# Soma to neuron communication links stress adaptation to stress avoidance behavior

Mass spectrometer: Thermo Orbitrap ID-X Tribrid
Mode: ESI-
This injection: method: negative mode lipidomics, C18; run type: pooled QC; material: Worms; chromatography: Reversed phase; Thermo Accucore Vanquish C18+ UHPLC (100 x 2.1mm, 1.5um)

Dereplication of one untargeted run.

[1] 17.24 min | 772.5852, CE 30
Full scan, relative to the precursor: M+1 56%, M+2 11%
772.585  12 C43H83NO8P- (precursor)
508.337  5
339.326  6 C22H43O2-
325.312  3
312.301  2
311.295  33 C20H39O2-
309.281  3
295.264  6 C19H35O2-
282.252  7
281.249  100 C18H33O2-
267.232  6 C17H31O2-
253.217  14 C16H29O2-
196.038  3
148.952  28 C2NO5P-•
140.012  5 C2H7NO4P-
Which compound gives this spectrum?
phosphatidylethanolamine; PE 18:1_20:0; C43H84NO8P; [M-H]-.

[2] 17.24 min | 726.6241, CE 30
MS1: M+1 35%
726.626  100 C43H84NO7- (precursor)
685.612  5
684.614  92 C41H82NO6- loss of C2H2O
683.614  16
682.611  7
666.606  16 C41H80NO5- loss of C2H4O2
665.600  6
622.577  11 C39H76NO4-
283.264  62 C18H35O2-
279.231  5
255.233  63 C16H31O2-
201.788  4
173.785  4
163.061  7 C6H11O5-
159.066  4 C7H11O4-
126.092  3
103.040  49 C4H7O3-
103.004  25 C3H3O4-
102.020  5 C3H4NO3-
84.018  4
Annotation?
Ion formula probably C43H84NO7-. This ion alone may not settle the call. Estimated probability 0.51.

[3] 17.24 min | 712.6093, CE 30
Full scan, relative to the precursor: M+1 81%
622.583  16
579.422  6
89.024  100 C3H5O3-
88.004  45 C2H2NO3-
87.009  15 C3H3O3-
What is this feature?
Ion C42H82NO7-; neutral C40H79NO5, RDBE 2; structure open.

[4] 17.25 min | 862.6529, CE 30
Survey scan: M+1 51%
788.614  52
311.294  70
297.282  33
283.265  28 C18H35O2-
269.249  100 C17H33O2-
241.217  17 C15H29O2-
239.094  18 C15H13NO2-•
195.140  12
163.117  11
127.104  11
What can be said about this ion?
phosphatidylcholine; PC 37:0; C45H90NO8P; [M+CH3COO]-.

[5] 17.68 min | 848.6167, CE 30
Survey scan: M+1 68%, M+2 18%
367.359  93 C24H47O2-
362.135  18
361.135  24
301.217  100 C20H29O2-
281.251  18
257.229  17
255.127  15 C16H17NO2-•
216.059  15
168.044  50 C11H6NO-
Annotation?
C49H87NO8P-; most likely C49H88NO8P as [M-H]-. No structure assigned. Class: Glycerophospholipids. Estimated probability 0.97.

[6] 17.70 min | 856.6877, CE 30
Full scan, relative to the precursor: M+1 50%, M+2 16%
796.666  42 C47H90NO8- loss of C2H4O2
635.623  20
634.615  100 C41H80NO3-
392.387  14
249.220  13
181.064  12
145.080  12
119.035  42 C4H7O4-
113.025  20 C5H5O3-
101.025  39 C4H5O3-
92.953  13
Identity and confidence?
C49H94NO10-; most likely C47H91NO8 as [M+CH3COO]-. No structure assigned. Class: Sphingolipids. Estimated probability 0.94.

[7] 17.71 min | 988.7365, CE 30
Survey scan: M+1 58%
988.739  52 C58H103NO9P- (precursor)
524.694  13
305.251  20
301.217  100 C20H29O2-
269.248  52 C17H33O2-
257.227  17 C19H29-
111.852  11
105.998  11
Identity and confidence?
C58H103NO9P-; most likely C58H104NO9P as [M-H]-. No structure assigned. Class: Glycerophospholipids. Estimated probability 0.93.
Chance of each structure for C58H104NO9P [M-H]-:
CCC=CCC=CCC=CCC=CCC=CCCCC(=O)OC(COC(=O)CCCCCCCCCCCCCCCC)COP(=O)(O)OCCNC(=O)CCCCCCCCCCCCCCC (9%)
CCC=CCC=CCC=CCC=CCC=CCCCC(=O)OCC(COP(=O)(O)OCCNC(=O)CCCCCCCCCCCCCCC)OC(=O)CCCCCCCCCCCCCCCC (5%)
something else (86%)

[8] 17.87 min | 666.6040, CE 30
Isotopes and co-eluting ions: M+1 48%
650.609  11
638.610  3
636.593  4
632.599  7
608.590  3
602.586  3
439.399  4
438.395  52 C27H52NO3-
427.399  6
426.395  66 C26H52NO3-
424.379  6 C26H50NO3-
408.385  12 C26H50NO2-
390.373  4 C26H48NO-
384.357  8
383.353  100 C24H47O3-
382.369  24 C24H48NO2-
378.374  4
365.342  8 C24H45O2-
338.352  3
337.348  37 C23H45O-
302.270  7 C17H36NO3-
294.244  4
270.244  12 C16H32NO2-
266.249  4
265.217  3
253.217  24 C16H29O2-
241.217  21 C15H29O2-
88.040  6 C3H6NO2-
Which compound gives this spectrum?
Ion formula C41H80NO5-; adduct and structure open. Estimated probability 1.00.

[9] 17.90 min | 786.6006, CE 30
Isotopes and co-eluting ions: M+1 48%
786.602  16 C44H85NO8P- (precursor)
536.372  5 C27H55NO7P-
339.327  34 C22H43O2-
311.295  16 C20H39O2-
296.268  3
295.264  49 C19H35O2-
281.248  5 C18H33O2-
268.236  5
267.233  100 C17H31O2-
196.038  3
140.012  6 C2H7NO4P-
Annotation?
Level 3: PE 39:1 | C44H86NO8P | [M-H]-. Only the total of carbons and double bonds is known.

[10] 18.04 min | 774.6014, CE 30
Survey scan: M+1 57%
409.363  8
353.347  8
325.311  41 C21H41O2-
269.248  100 C17H33O2-
241.217  13 C15H29O2-
88.927  7
What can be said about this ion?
C43H85NO8P-; most likely C43H86NO8P as [M-H]-. No structure assigned. Class: Glycerophospholipids. Estimated probability 0.94.

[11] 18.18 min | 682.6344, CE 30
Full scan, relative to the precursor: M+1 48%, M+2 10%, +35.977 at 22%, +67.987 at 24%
682.635  100 C42H84NO5- (precursor)
665.627  1
664.626  3 C42H82NO4- loss of H2O
650.609  1 C41H80NO4- loss of CH4O
646.617  2
622.585  2
616.610  1
453.414  2
452.411  12 C28H54NO3-
441.416  1
440.411  18 C27H54NO3-
438.397  2
422.399  3 C27H52NO2-
404.392  1
398.371  3
397.369  29 C25H49O3-
396.384  8 C25H50NO2-
392.391  1
379.356  2
351.363  9 C24H47O-
302.271  1
294.246  1
270.243  3 C16H32NO2-
266.250  1 C17H32NO-
253.217  6 C16H29O2-
241.217  5 C15H29O2-
88.040  1 C3H6NO2-
75.961  1
What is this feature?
Ion formula C42H84NO5-; adduct and structure open. Class: Sphingolipids. Estimated probability 1.00.

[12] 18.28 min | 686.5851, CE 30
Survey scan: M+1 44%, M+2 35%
651.610  15
650.609  100 C41H80NO4- loss of HCl
602.588  5 C40H76NO2- loss of CH5ClO2
383.350  5
151.914  4
102.013  4
What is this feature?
Ion formula C41H81ClNO4-; adduct and structure open. This ion alone may not settle the call. Estimated probability 0.98.

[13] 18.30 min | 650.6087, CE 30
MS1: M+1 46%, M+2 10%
650.609  100 C41H80NO4- (precursor)
633.602  1
632.598  5 C41H78NO3- loss of H2O
620.598  1 C40H78NO3- loss of CH2O
618.583  2 C40H76NO3- loss of CH4O
614.587  1
603.591  1
602.589  9 C40H76NO2- loss of CH4O2
426.395  2 C26H52NO3-
424.380  6 C26H50NO3-
409.388  1
408.385  14 C26H50NO2-
390.374  2 C26H48NO-
383.353  6 C24H47O3-
382.369  4 C24H48NO2-
365.342  4 C24H45O2-
338.351  1
337.348  11 C23H45O-
284.259  3 C17H34NO2-
276.233  1 C18H30NO-
266.249  2 C17H32NO-
254.249  8 C16H32NO-
252.233  1 C16H30NO-
249.222  2 C17H29O-
236.238  2 C16H30N-
225.222  2 C15H29O-
223.207  3 C15H27O-
Which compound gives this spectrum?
Ion formula C41H80NO4-; adduct and structure open. Estimated probability 1.00.

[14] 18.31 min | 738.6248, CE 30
163.085  7
152.995  7
89.025  24 C3H5O3-
88.004  100 C2H2NO3-
87.009  56 C3H3O3-
What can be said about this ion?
C44H84NO7- fits the precursor and fragments; [M+CH3COO]- of C42H81NO5. Structure not assigned.

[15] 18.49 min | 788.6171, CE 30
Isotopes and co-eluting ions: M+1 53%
788.619  10 C44H87NO8P- (precursor)
439.977  8
429.021  9
339.328  34 C22H43O2-
298.963  9
270.252  10
269.248  100 C17H33O2-
241.218  20 C15H29O2-
125.838  7
What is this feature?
Lipid PE 39:0 (C44H88NO8P, [M-H]-); chains and positions are not fixed. Estimated probability 0.97.

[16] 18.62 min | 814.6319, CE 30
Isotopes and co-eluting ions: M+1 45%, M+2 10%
814.633  21 C46H89NO8P- (precursor)
550.390  3
353.343  29 C23H45O2-
339.327  8 C22H43O2-
325.311  5 C21H41O2-
309.281  15 C20H37O2-
295.264  25 C19H35O2-
281.249  100 C18H33O2-
267.234  7 C17H31O2-
196.039  5
195.058  3
161.933  3
148.953  11 C2NO5P-•
140.012  4
129.889  3
120.049  3
What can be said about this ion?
[M-H]- of PE 18:1_23:0, C46H90NO8P (rule-based lipid annotation). Chain lengths come from the fragments; sn-positions and double-bond positions are open.

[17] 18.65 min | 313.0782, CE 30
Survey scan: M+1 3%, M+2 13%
297.046  5 C10H17O6S2- loss of CH4
91.022  100 C3H7OS-
74.991  3
59.014  7 C2H3O2-
Identity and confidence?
Level 4: C11H22O6S2 | [M-H]-.

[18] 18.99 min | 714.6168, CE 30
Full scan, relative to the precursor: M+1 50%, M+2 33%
678.639  100 C43H84NO4- loss of HCl
438.880  21
267.235  19
206.773  21
170.948  21
119.976  17
What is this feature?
Ion formula C43H85ClNO4-; adduct and structure open. This ion alone may not settle the call. Estimated probability 0.98.

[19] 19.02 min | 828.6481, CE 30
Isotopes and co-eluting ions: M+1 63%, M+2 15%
828.646  11 C47H91NO8P- (precursor)
564.409  4
381.369  4
367.359  31 C24H47O2-
338.000  4
309.281  10 C20H37O2-
282.254  5
281.249  100 C18H33O2-
267.234  9
148.953  12
105.978  3
Which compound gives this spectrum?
C47H91NO8P-; most likely C47H92NO8P as [M-H]-. No structure assigned. Class: Glycerophospholipids. Estimated probability 0.97.

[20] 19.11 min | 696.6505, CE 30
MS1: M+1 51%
637.633  15
636.630  100 C41H82NO3- loss of C2H4O2
604.604  9 C40H78NO2- loss of C3H8O3
588.610  7 C40H78NO-
408.384  4 C26H50NO2-
392.390  23 C26H50NO-
367.358  4
349.347  5 C24H45O-
225.222  4
Which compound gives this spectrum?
Ion formula C43H86NO5-; adduct and structure open. Class: Sphingolipids. Estimated probability 1.00.

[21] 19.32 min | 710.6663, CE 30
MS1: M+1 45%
710.667  38 C44H88NO5- (precursor)
651.649  16
650.646  100 C42H84NO3- loss of C2H4O2
618.619  9 C41H80NO2- loss of C3H8O3
602.625  7 C41H80NO-
438.395  4 C27H52NO3-
426.395  6 C26H52NO3-
422.400  5 C27H52NO2-
407.409  2
406.405  23 C27H52NO-
383.353  8 C24H47O3-
382.370  2
381.373  5 C25H49O2-
363.363  5 C25H47O-
337.348  4
295.264  2
283.264  2
225.222  3
78.963  2
What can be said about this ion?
Ion formula C44H88NO5-; adduct and structure open. Class: Sphingolipids. Estimated probability 1.00.

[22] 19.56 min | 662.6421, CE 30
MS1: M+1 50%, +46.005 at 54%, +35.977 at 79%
662.645  100 C43H84NO3- (precursor)
632.633  19 C42H82NO2- loss of CH2O
631.626  2
630.621  11 C42H80NO2- loss of CH4O
614.625  11 C42H80NO- loss of CH4O2
562.885  3
460.726  2
436.415  13 C28H54NO2-
421.427  7
420.421  98 C28H54NO-
395.387  12
394.406  21 C26H52NO-
377.380  30 C26H49O-
315.307  2
293.961  2
252.234  3
249.253  3
249.222  24 C17H29O-
229.947  2
223.206  28 C15H27O-
151.046  3
144.883  2
Identity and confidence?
C43H84NO3-; most likely C43H85NO3 as [M-H]-. No structure assigned. Class: Sphingolipids. Estimated probability 0.96.
